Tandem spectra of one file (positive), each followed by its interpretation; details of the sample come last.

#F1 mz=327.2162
67.055   425 <C5H7+>, 81.070   507 <C6H9+>, 93.070   484 <C7H9+>, 95.086   518 <C7H11+>, 97.101   383 <C7H13+>, 107.086   404 <C8H11+>, 109.101   385 <C8H13+>, 121.101   691, 125.096   561 <C8H13O+>, 172.060   431, 193.122   374 <C12H17O2+>, 273.184   690 <C18H25O2+ (loss of 3 H2O)>, 291.195   1000 <C18H27O3+ (loss of 2 H2O)>, 309.205   393 <C18H29O4+ (loss of H2O)>
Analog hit: FA 18:2;O3 | [M+H-2H2O]+ | delta +34.0055 | +H2O2. Ion formula C18H31O5+. The link is tentative. It comes off at 2.9 min.

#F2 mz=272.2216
69.070   70 <C5H9+>, 86.096   48 <C5H12N+>, 158.154   152 <C9H20NO+>, 208.206   49 <C14H26N+ (loss of CH2O2 + H2O)>, 226.217   1000 <C14H28NO+ (loss of CH2O2)>, 227.220   62, 272.222   132 <C15H30NO3+ (precursor)>
C15H30NO3+; most likely C15H29NO3 as [M+H]+. No structure assigned. (p = 0.97). It comes off at 2.9 min.
Candidates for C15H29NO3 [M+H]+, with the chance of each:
CCCCCCCC(=O)CNC(C(=O)O)C(C)CC (in silico): 13%
something else: 87%

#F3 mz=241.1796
67.055   475 <C5H7+>, 69.070   498 <C5H9+>, 81.070   723 <C6H9+>, 93.070   485 <C7H9+>, 95.086   701 <C7H11+>, 97.101   367 <C7H13+>, 107.086   458 <C8H11+>, 109.101   397 <C8H13+>, 121.101   606, 135.117   364 <C10H15+>, 163.112   437, 163.148   402 <C12H19+ (loss of C2H6O3)>, 181.122   366, 223.169   1000 <C14H23O2+ (loss of H2O)>
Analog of FA 18:2;O; mass difference -56.0626, -C4H8. So [M+H]+ of C14H24O3. Treat the relationship as a lead only. It comes off at 2.9 min.

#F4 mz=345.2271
67.055   403 <C5H7+>, 71.086   374 <C5H11+>, 81.070   547 <C6H9+>, 93.070   417 <C7H9+>, 95.086   491 <C7H11+>, 99.080   420 <C6H11O+>, 107.086   413 <C8H11+>, 109.101   489 <C8H13+>, 125.096   379 <C8H13O+>, 155.107   404 <C9H15O2+>, 173.118   532 <C9H17O3+>, 177.091   350 <C11H13O2+>, 273.185   343 <C18H25O2+ (loss of H8O4)>, 291.195   1000 <C18H27O3+ (loss of 3 H2O)>
Ion formula C18H33O6+; adduct and structure open. (p = 1.00). It comes off at 2.9 min.

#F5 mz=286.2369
67.055   125 <C5H7+>, 69.070   126 <C5H9+>, 81.070   259 <C6H9+>, 83.086   187 <C6H11+>, 93.070   96 <C7H9+>, 95.086   189 <C7H11+>, 98.096   116 <C6H12N+>, 107.086   153 <C8H11+>, 109.101   97 <C8H13+>, 126.091   369 <C7H12NO+>, 142.159   843 <C9H20N+>, 144.102   1000 <C7H14NO2+>, 268.227   168 <C16H30NO2+ (loss of H2O)>, 286.237   390 <C16H32NO3+ (precursor)>
C16H32NO3+; most likely C16H31NO3 as [M+H]+. No structure assigned. (p = 0.73). It comes off at 2.9 min.

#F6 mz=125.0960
55.018   127 <C3H3O+ (loss of C5H10)>, 55.055   750 <C4H7+ (loss of C4H6O)>, 67.055   125 <C5H7+ (loss of C3H6O)>, 69.034   55 <C4H5O+ (loss of C4H8)>, 69.070   208 <C5H9+ (loss of C3H4O)>, 79.054   214 <C6H7+ (loss of C2H6O)>, 81.070   339 <C6H9+ (loss of C2H4O)>, 83.049   95 <C5H7O+ (loss of C3H6)>, 83.086   91 <C6H11+ (loss of C2H2O)>, 84.960   231, 97.101   363 <C7H13+ (loss of CO)>, 102.970   41, 107.086   186 <C8H11+ (loss of H2O)>, 125.096   1000 <C8H13O+ (precursor)>
Ion formula C8H13O+; adduct and structure open. May be an in-source fragment. (p = 1.00). It comes off at 2.9 min.

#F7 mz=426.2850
70.065   194 <C4H8N+>, 71.086   207 <C5H11+>, 81.070   198 <C6H9+>, 95.086   208 <C7H11+>, 109.101   277 <C8H13+>, 116.071   449 <C5H10NO2+>, 139.112   667 <C9H15O+>, 142.086   1000 <C7H12NO2+>, 155.107   219 <C9H15O2+>, 173.117   442 <C9H17O3+>, 240.160   490 <C13H22NO3+>, 266.175   199 <C15H24NO3+>, 293.211   281 <C18H29O3+>, 312.180   568 <C16H26NO5+>
Ion formula probably C23H40NO6+. (p = 0.87). It comes off at 3.0 min.

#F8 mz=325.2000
67.055   333 <C5H7+>, 71.086   442, 81.070   451 <C6H9+>, 83.086   299 <C6H11+>, 93.070   433 <C7H9+>, 95.086   530 <C7H11+>, 99.080   448, 107.086   384 <C8H11+>, 109.101   367 <C8H13+>, 111.081   265 <C7H11O+>, 121.101   385, 289.180   641 <C18H25O3+ (loss of 2 H2O)>, 307.189   313 <C18H27O4+ (loss of H2O)>, 325.199   1000 <C18H29O5+ (precursor)>
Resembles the [M+H-H2O]+ spectrum of FA 18:2;O3 (m/z 311.2217); the precursor differs by +O -H2. Ion formula C18H29O5+. The link is tentative. It comes off at 3.0 min.

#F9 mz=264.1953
67.055   81 <C5H7+>, 81.070   98 <C6H9+>, 91.054   90 <C7H7+>, 93.070   89 <C7H9+>, 95.086   88 <C7H11+>, 105.070   92 <C8H9+>, 107.086   80 <C8H11+>, 109.101   72 <C8H13+>, 119.086   62 <C9H11+>, 121.101   74, 131.086   61 <C10H11+>, 218.191   134 <C15H24N+ (loss of CH2O2)>, 246.185   821 <C16H24NO+ (loss of H2O)>, 264.196   1000 <C16H26NO2+ (precursor)>
Ion formula C16H26NO2+; adduct and structure open. (p = 0.99). It comes off at 3.0 min.

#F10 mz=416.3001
86.060   179 <C4H8NO+>, 87.044   96 <C4H7O2+>, 98.060   341 <C5H8NO+>, 126.055   129 <C6H8NO2+>, 135.080   201 <C9H11O+>, 170.118   66 <C9H16NO2+>, 192.138   303 <C12H18NO+>, 220.133   222 <C13H18NO2+>, 226.180   60 <C13H24NO2+>, 238.144   260, 244.191   67 <C13H26NO3+>, 274.165   1000 <C13H24NO5+>, 275.168   59, 416.301   260 <C22H42NO6+ (precursor)>
Ion formula probably C22H42NO6+. (p = 0.81). It comes off at 3.1 min.

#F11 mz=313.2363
67.055   727 <C5H7+>, 69.070   407 <C5H9+>, 81.070   792 <C6H9+>, 83.086   429 <C6H11+>, 93.070   547 <C7H9+>, 95.086   643 <C7H11+>, 97.101   348 <C7H13+>, 107.086   413 <C8H11+>, 109.101   730 <C8H13+>, 121.101   463, 135.117   359 <C10H15+>, 139.112   358 <C9H15O+>, 277.216   1000 <C18H29O2+ (loss of 2 H2O)>, 295.226   413 <C18H31O3+ (loss of H2O)>
Ion formula C18H33O4+; adduct and structure open. (p = 1.00). It comes off at 3.1 min.

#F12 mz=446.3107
60.045   83 <C2H6NO+>, 86.060   42 <C4H8NO+>, 87.044   121 <C4H7O2+>, 98.060   60 <C5H8NO+>, 128.071   317 <C6H10NO2+>, 136.062   78, 146.081   1000 <C6H12NO3+>, 246.170   189 <C12H24NO4+>, 302.196   45 <C15H28NO5+>, 428.302   84 <C23H42NO6+ (loss of H2O)>, 446.315   133 <C23H44NO7+ (precursor)>
Ion formula probably C23H44NO7+. (p = 0.51). It comes off at 3.1 min.

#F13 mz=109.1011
55.055   65 <C4H7+ (loss of C4H6)>, 67.055   1000 <C5H7+ (loss of C3H6)>, 81.070   210 <C6H9+ (loss of C2H4)>, 87.004   229, 109.101   657 <C8H13+ (precursor)>
Ion formula C8H13+; adduct and structure open. (p = 1.00) Possibly an in-source product of F11. It comes off at 3.1 min.

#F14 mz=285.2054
67.055   413 <C5H7+>, 81.034   650 <C5H5O+>, 81.070   729 <C6H9+>, 83.086   625 <C6H11+>, 85.101   684 <C6H13+>, 93.070   595 <C7H9+>, 95.086   852 <C7H11+>, 113.096   880 <C7H13O+>, 119.086   595 <C9H11+>, 121.101   531, 193.122   765, 225.185   605 <C14H25O2+ (loss of C2H4O2)>, 249.185   1000 <C16H25O2+ (loss of 2 H2O)>, 267.195   515 <C16H27O3+ (loss of H2O)>
Ion formula C16H29O4+; adduct and structure open. (p = 1.00). It comes off at 3.1 min.

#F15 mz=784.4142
86.096   110 <C5H12N+>, 110.071   1000 <C5H8N3+>, 120.081   130 <C8H10N+>, 130.065   60 <C9H8N+>, 152.082   60 <C7H10N3O+>, 178.134   77 <C10H16N3+>, 207.088   87 <C9H11N4O2+>, 225.098   253 <C9H13N4O3+>, 233.165   61 <C14H21N2O+>, 246.099   171 <C11H12N5O2+>, 246.124   95 <C13H16N3O2+>, 251.150   81 <C12H19N4O2+>, 274.118   224 <C14H16N3O3+>, 421.188   68
C41H54N9O7+; most likely C41H53N9O7 as [M+H]+. No structure assigned. Likely class: Carboxylic acids and derivatives. (p = 0.97). It comes off at 3.1 min.

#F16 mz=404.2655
136.062   1000 <C5H6N5+>, 137.046   108 <C5H5N4O+>, 404.266   258 <C21H34N5O3+ (precursor)>
C21H34N5O3+; most likely C21H33N5O3 as [M+H]+. No structure assigned. Likely class: Imidazopyrimidines. (p = 0.96). It comes off at 3.1 min.
Candidates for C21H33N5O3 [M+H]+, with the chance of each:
O=C(O)CCCCCCCCCCCCCCC(=O)Nc1ncnc2nc[nH]c12 (in silico): 20%
something else: 80%

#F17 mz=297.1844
67.055   58 <C5H7+>, 81.070   91 <C6H9+>, 93.070   93 <C7H9+>, 95.086   97 <C7H11+>, 107.085   68 <C8H11+>, 131.086   64 <C10H11+>, 145.101   544 <C11H13+>, 195.117   150 <C15H15+>, 209.133   78 <C16H17+ (loss of C4H8O2)>, 236.156   175 <C18H20+•>, 237.163   63 <C18H21+ (loss of C2H4O2)>, 251.179   238 <C19H23+ (loss of CH2O2)>, 282.161   152 <C19H22O2+•>, 297.184   1000 <C20H25O2+ (precursor)>
Ion formula C20H25O2+; adduct and structure open. (p = 1.00). It comes off at 3.2 min.

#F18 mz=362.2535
67.055   521 <C5H7+>, 71.086   404 <C5H11+>, 81.070   624 <C6H9+>, 93.070   451 <C7H9+>, 95.086   767 <C7H11+>, 97.101   516 <C7H13+>, 99.080   492 <C6H11O+>, 107.086   497 <C8H11+>, 109.101   502 <C8H13+>, 121.101   387, 125.096   751 <C8H13O+>, 133.101   385 <C10H13+>, 193.122   407 <C12H17O2+>, 291.195   1000 <C18H27O3+ (loss of H9NO3)>
C18H36NO6+; most likely C18H32O6 as [M+NH4]+. No structure assigned. (p = 0.97). It comes off at 3.2 min.

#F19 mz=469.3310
95.086   766 <C7H11+>, 107.086   815 <C8H11+>, 109.101   539 <C8H13+>, 119.086   958 <C9H11+>, 121.101   822, 133.101   733 <C10H13+>, 145.101   646 <C11H13+>, 159.117   600 <C12H15+>, 187.148   1000 <C14H19+>, 199.148   677 <C15H19+>, 201.164   974 <C15H21+>, 213.164   534 <C16H21+>, 405.316   707 <C29H41O+ (loss of CH2O2 + H2O)>, 469.332   587 <C30H45O4+ (precursor)>
Level 3: related to the [M+H-H2O]+ ion of Asiatic Acid, CC1CCC2(C(=O)O)CCC3(C)C(=CCC4C5(C)CC(O)C(O)C(C)(CO)C5CCC43C)C2C1C, with -H2 (-2.0157 Da). Ion formula C30H45O4+. The link is tentative. It comes off at 3.2 min.

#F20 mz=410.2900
67.055   24 <C5H7+>, 81.070   34 <C6H9+>, 87.044   33 <C4H7O2+>, 95.086   30 <C7H11+>, 109.101   28 <C8H13+>, 116.071   28 <C5H10NO2+>, 138.128   40 <C9H16N+>, 210.149   27 <C12H20NO2+>, 292.227   153 <C18H30NO2+>, 295.226   26 <C18H31O3+>, 324.253   105 <C19H34NO3+ (loss of C4H6O2)>, 364.285   46 <C22H38NO3+ (loss of CH2O2)>, 392.282   28, 410.291   1000 <C23H40NO5+ (precursor)>
Ion formula C23H40NO5+; adduct and structure open. (p = 0.96). It comes off at 3.2 min.

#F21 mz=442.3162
70.065   400 <C4H8N+>, 71.086   260 <C5H11+>, 81.070   290 <C6H9+>, 86.096   435 <C5H12N+>, 93.070   241 <C7H9+>, 95.086   267 <C7H11+>, 109.101   308 <C8H13+>, 116.071   1000 <C5H10NO2+>, 214.180   496 <C12H24NO2+>, 240.196   305 <C14H26NO2+>, 286.201   415 <C15H28NO4+>, 293.211   241 <C18H29O3+>, 396.313   228 <C23H42NO4+ (loss of CH2O2)>, 424.309   272
C24H44NO6+; most likely C24H43NO6 as [M+H]+. No structure assigned. (p = 0.82). It comes off at 3.2 min.

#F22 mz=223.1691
67.055   673 <C5H7+>, 79.054   578 <C6H7+>, 81.034   558 <C5H5O+>, 81.070   1000 <C6H9+>, 93.070   996 <C7H9+>, 95.049   715 <C6H7O+>, 95.086   803 <C7H11+>, 107.086   544 <C8H11+>, 121.065   363 <C8H9O+>, 121.101   526, 135.080   463 <C9H11O+ (loss of C5H12O)>, 163.148   573 <C12H19+ (loss of C2H4O2)>, 205.159   500 <C14H21O+ (loss of H2O)>, 223.169   499 <C14H23O2+ (precursor)>
Ion formula C14H23O2+; adduct and structure open. (p = 1.00). It comes off at 3.2 min.

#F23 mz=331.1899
59.050   80 <C3H7O+>, 67.055   75 <C5H7+>, 81.070   149 <C6H9+>, 95.086   96 <C7H11+>, 145.065   76 <C10H9O+>, 171.080   70 <C12H11O+>, 203.107   1000 <C13H15O2+>, 215.107   77 <C14H15O2+>, 227.143   66 <C16H19O+>, 267.173   89 <C19H23O+ (loss of CH2O2 + H2O)>, 277.216   78, 285.184   76 <C19H25O2+ (loss of CH2O2)>, 313.179   92 <C20H25O3+ (loss of H2O)>, 331.190   857 <C20H27O4+ (precursor)>
Ion formula C20H27O4+; adduct and structure open. Likely class: Prenol lipids. (p = 1.00). It comes off at 3.2 min.

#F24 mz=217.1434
69.070   311 <C5H9+>, 79.054   95 <C6H7+>, 81.070   294 <C6H9+>, 93.070   222 <C7H9+>, 95.086   162 <C7H11+>, 97.065   128 <C6H9O+>, 97.101   191 <C7H13+>, 107.086   131 <C8H11+>, 111.117   150 <C8H15+>, 121.101   833, 131.086   115 <C10H11+ (loss of CH10O4)>, 139.112   1000 <C9H15O+ (loss of C2H6O3)>, 149.096   206 <C10H13O+ (loss of CH8O3)>, 217.143   354 <C11H21O4+ (precursor)>
[M+H]+ of 10-Methoxy-10-oxodecanoic acid (C11H20O4); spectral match. COC(=O)CCCCCCCCC(=O)O. It comes off at 3.2 min.

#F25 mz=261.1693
67.055   146 <C5H7+>, 81.070   265 <C6H9+>, 91.054   173 <C7H7+>, 95.086   238 <C7H11+>, 105.070   154 <C8H9+>, 109.101   225 <C8H13+>, 119.086   225 <C9H11+>, 133.101   1000 <C10H13+>, 151.112   396 <C10H15O+>, 161.096   379 <C11H13O+>, 161.133   192 <C12H17+>, 179.107   856 <C11H15O2+ (loss of C2H10O3)>, 183.138   148 <C11H19O2+ (loss of C2H6O3)>, 211.133   250 <C12H19O3+ (loss of CH6O2)>
C13H25O5+; most likely C13H24O5 as [M+H]+. No structure assigned. (p = 0.95). It comes off at 3.3 min.

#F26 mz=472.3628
58.066   101 <C3H8N+>, 59.073   26, 60.081   56 <C3H10N+>, 67.055   64 <C5H7+>, 79.054   34 <C6H7+>, 81.070   85 <C6H9+>, 93.070   40 <C7H9+>, 95.086   81 <C7H11+>, 107.086   34 <C8H11+>, 109.101   35 <C8H13+>, 121.101   28, 144.102   37 <C7H14NO2+>, 454.353   187 <C26H48NO5+ (loss of H2O)>, 472.364   1000 <C26H50NO6+ (precursor)>
Ion formula probably C26H50NO6+. This ion alone may not settle the call. (p = 0.52). It comes off at 3.3 min.

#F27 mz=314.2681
81.070   42 <C6H9+>, 95.086   152 <C7H11+>, 97.101   84 <C7H13+>, 140.107   337 <C8H14NO+>, 158.118   1000 <C8H16NO2+>, 296.258   50 <C18H34NO2+ (loss of H2O)>, 314.268   131 <C18H36NO3+ (precursor)>
C18H36NO3+; most likely C18H35NO3 as [M+H]+. No structure assigned. (p = 0.80). It comes off at 3.3 min.

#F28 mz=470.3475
58.066   108 <C3H8N+>, 59.073   27, 60.081   53, 67.055   38 <C5H7+>, 79.054   24 <C6H7+>, 81.070   54 <C6H9+>, 93.070   46 <C7H9+>, 95.086   60 <C7H11+>, 107.086   37 <C8H11+>, 109.101   28 <C8H13+>, 121.101   27, 140.068   31, 144.102   57 <C7H14NO2+>, 470.348   1000 <C26H48NO6+ (precursor)>
Level 3: LDGTS 16:2 | C26H47NO6 | [M+H]+. It comes off at 3.3 min.

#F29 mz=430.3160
86.060   700 <C4H8NO+>, 87.044   270 <C4H7O2+>, 98.060   429 <C5H8NO+>, 133.065   239 <C9H9O+>, 184.133   272 <C10H18NO2+>, 198.149   474 <C11H20NO2+>, 202.144   244 <C10H20NO3+>, 212.165   1000 <C12H22NO2+>, 216.160   458 <C11H22NO3+>, 230.175   978 <C12H24NO3+>, 244.191   181 <C13H26NO3+>, 280.190   182, 330.227   236 <C17H32NO5+>, 430.320   369 <C23H44NO6+ (precursor)>
Ion formula probably C23H44NO6+. (p = 0.76). It comes off at 3.3 min.

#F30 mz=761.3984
86.097   801 <C5H12N+>, 120.081   577 <C8H10N+>, 130.065   224 <C9H8N+>, 159.092   1000 <C10H11N2+>, 202.082   112 <C7H12N3O4+>, 227.155   130 <C15H19N2+>, 233.165   287 <C14H21N2O+>, 246.124   122 <C13H16N3O2+>, 261.160   116 <C15H21N2O2+>, 274.118   224 <C14H16N3O3+>, 334.155   113 <C20H20N3O2+>, 370.151   191, 371.134   150 <C18H19N4O5+>, 388.162   193 <C18H22N5O5+>
C39H53N8O8+; most likely C39H52N8O8 as [M+H]+. No structure assigned. Likely class: Carboxylic acids and derivatives. (p = 0.99). It comes off at 3.4 min.

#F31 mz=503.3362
95.086   201 <C7H11+>, 109.101   196 <C8H13+>, 119.086   224 <C9H11+>, 133.101   291 <C10H13+>, 161.096   250, 173.133   281 <C13H17+>, 187.148   824 <C14H19+>, 189.164   208 <C14H21+>, 205.159   313 <C14H21O+>, 215.143   246, 233.154   530 <C15H21O2+>, 439.322   232 <C29H43O3+ (loss of CH2O2 + H2O)>, 457.331   667 <C29H45O4+ (loss of CH2O2)>, 503.341   1000 <C30H47O6+ (precursor)>
Level 3: related to the [M+H-H2O]+ ion of arjunic acid, CC1(C)CCC2(C(=O)O)CCC3(C)C(=CCC4C5(C)CC(O)C(O)C(C)(C)C5CCC43C)C2C1O, with +O2 (+31.9898 Da). That gives C30H47O6+. The formula is firmer than the structure. It comes off at 3.4 min.

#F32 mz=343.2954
67.055   104 <C5H7+>, 69.070   76 <C5H9+>, 79.054   74 <C6H7+>, 81.070   128 <C6H9+>, 93.070   102 <C7H9+>, 95.086   253 <C7H11+>, 105.070   73 <C8H9+>, 107.086   76 <C8H11+>, 109.101   105 <C8H13+>, 121.101   88, 123.080   110 <C8H11O+>, 125.096   68 <C8H13O+>, 240.232   1000 <C15H30NO+>, 291.195   98
Ion formula C19H39N2O3+; adduct and structure open. (p = 1.00). It comes off at 3.4 min.

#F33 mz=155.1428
55.055   65 <C4H7+>, 67.055   417 <C5H7+ (loss of C5H12O)>, 71.049   1000 <C4H7O+ (loss of C6H12)>, 72.937   91, 81.070   250 <C6H9+ (loss of C4H10O)>, 90.948   50, 95.086   122 <C7H11+ (loss of C3H8O)>, 109.101   138 <C8H13+ (loss of C2H6O)>, 113.964   167, 131.974   85
C10H19O+; most likely C10H18O as [M+H]+. No structure assigned. (p = 0.98). It comes off at 3.5 min.
Candidates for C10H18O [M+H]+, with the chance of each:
Linalool, C=CC(C)(O)CCC=C(C)C: 32%
something else: 68%

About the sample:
Source given for the study: environmental samples
Acquired on: Q Exactive
Preparation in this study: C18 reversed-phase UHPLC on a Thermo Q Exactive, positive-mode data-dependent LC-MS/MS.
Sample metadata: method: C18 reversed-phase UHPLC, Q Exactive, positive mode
Data set: EMP 500 Metabolomics
